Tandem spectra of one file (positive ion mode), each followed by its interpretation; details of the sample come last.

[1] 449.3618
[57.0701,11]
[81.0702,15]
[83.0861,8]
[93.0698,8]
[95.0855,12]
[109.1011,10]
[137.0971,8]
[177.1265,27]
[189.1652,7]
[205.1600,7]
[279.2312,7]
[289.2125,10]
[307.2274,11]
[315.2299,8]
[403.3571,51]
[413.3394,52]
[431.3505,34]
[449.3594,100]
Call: Composition C28H49O4+; not identified further.
Fragment ions: m/z 57.0701 C4H9+; m/z 81.0702 C6H9+; m/z 83.0861 C6H11+; m/z 93.0698 C7H9+; m/z 95.0855 C7H11+; m/z 109.1011 C8H13+; m/z 177.1265 C12H17O+; m/z 279.2312 C18H31O2+; m/z 403.3571 C27H47O2+ (CH2O2 lost); m/z 413.3394 C28H45O2+ (2 H2O lost); m/z 431.3505 C28H47O3+ (H2O lost); m/z 449.3594 C28H49O4+ precursor

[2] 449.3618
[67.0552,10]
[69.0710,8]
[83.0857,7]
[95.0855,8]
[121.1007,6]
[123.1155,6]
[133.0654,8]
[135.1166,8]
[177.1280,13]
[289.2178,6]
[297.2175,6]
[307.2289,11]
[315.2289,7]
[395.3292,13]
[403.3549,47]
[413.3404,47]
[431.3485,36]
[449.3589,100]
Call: Composition C28H49O4+; not identified further.
Fragment ions: m/z 83.0857 C6H11+; m/z 95.0855 C7H11+; m/z 121.1007 C9H13+; m/z 123.1155 C9H15+; m/z 133.0654 C9H9O+; m/z 135.1166 C10H15+; m/z 177.1280 C12H17O+; m/z 395.3292 C28H43O+ (3 H2O lost); m/z 403.3549 C27H47O2+ (CH2O2 lost); m/z 413.3404 C28H45O2+ (2 H2O lost); m/z 449.3589 C28H49O4+ precursor
Chance of each structure for C28H48O4 [M+H]+: Typhasterol, CC(C)C(C)C(O)C(O)C(C)C1CCC2C3CC(=O)C4CC(O)CCC4(C)C3CCC12C, p=25%; CC(CCC(C)C(C)(C)O)C1CCC2C3CC(=O)C4(O)CC(O)CCC4(C)C3CCC12C, p=4%; something else, p=71%

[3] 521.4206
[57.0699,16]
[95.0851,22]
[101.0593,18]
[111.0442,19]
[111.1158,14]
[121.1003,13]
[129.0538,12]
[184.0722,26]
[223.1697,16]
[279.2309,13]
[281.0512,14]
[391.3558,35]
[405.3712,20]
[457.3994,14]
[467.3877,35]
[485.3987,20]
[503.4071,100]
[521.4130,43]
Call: Level 4: C32H57O5+.
Fragment ions: m/z 57.0699 C4H9+; m/z 95.0851 C7H11+; m/z 101.0593 C5H9O2+; m/z 111.0442 C6H7O2+; m/z 111.1158 C8H15+; m/z 121.1003 C9H13+; m/z 129.0538 C6H9O3+; m/z 184.0722 C9H12O4+•; m/z 279.2309 C18H31O2+; m/z 391.3558 C26H47O2+; m/z 405.3712 C27H49O2+; m/z 467.3877 C32H51O2+ (3 H2O lost); m/z 485.3987 C32H53O3+ (2 H2O lost); m/z 503.4071 C32H55O4+ (H2O lost); m/z 521.4130 C32H57O5+ precursor

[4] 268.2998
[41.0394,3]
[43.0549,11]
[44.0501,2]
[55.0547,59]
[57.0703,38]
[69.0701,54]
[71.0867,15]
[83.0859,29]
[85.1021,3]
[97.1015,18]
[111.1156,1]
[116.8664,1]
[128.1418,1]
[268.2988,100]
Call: Composition C18H38N+; not identified further. Likely class: Harmala alkaloids.
Fragment ions: m/z 41.0394 C3H5+; m/z 43.0549 C3H7+; m/z 55.0547 C4H7+; m/z 57.0703 C4H9+; m/z 69.0701 C5H9+; m/z 83.0859 C6H11+; m/z 97.1015 C7H13+; m/z 268.2988 C18H38N+ precursor

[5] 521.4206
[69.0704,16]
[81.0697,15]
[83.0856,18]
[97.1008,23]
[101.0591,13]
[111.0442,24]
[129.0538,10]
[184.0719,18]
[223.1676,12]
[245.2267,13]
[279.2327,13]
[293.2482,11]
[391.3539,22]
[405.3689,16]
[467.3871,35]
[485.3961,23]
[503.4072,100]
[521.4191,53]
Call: Formula only (level 4): ion C32H57O5+; adduct uncertain.
Fragment ions: m/z 69.0704 C5H9+; m/z 81.0697 C6H9+; m/z 83.0856 C6H11+; m/z 97.1008 C7H13+; m/z 101.0591 C5H9O2+; m/z 111.0442 C6H7O2+; m/z 129.0538 C6H9O3+; m/z 184.0719 C9H12O4+•; m/z 245.2267 C18H29+; m/z 467.3871 C32H51O2+ (3 H2O lost); m/z 485.3961 C32H53O3+ (2 H2O lost); m/z 503.4072 C32H55O4+ (H2O lost); m/z 521.4191 C32H57O5+ precursor

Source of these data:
Species: Homo sapiens
Mass spectrometer: 6545 Q-TOF LC/MS
Title: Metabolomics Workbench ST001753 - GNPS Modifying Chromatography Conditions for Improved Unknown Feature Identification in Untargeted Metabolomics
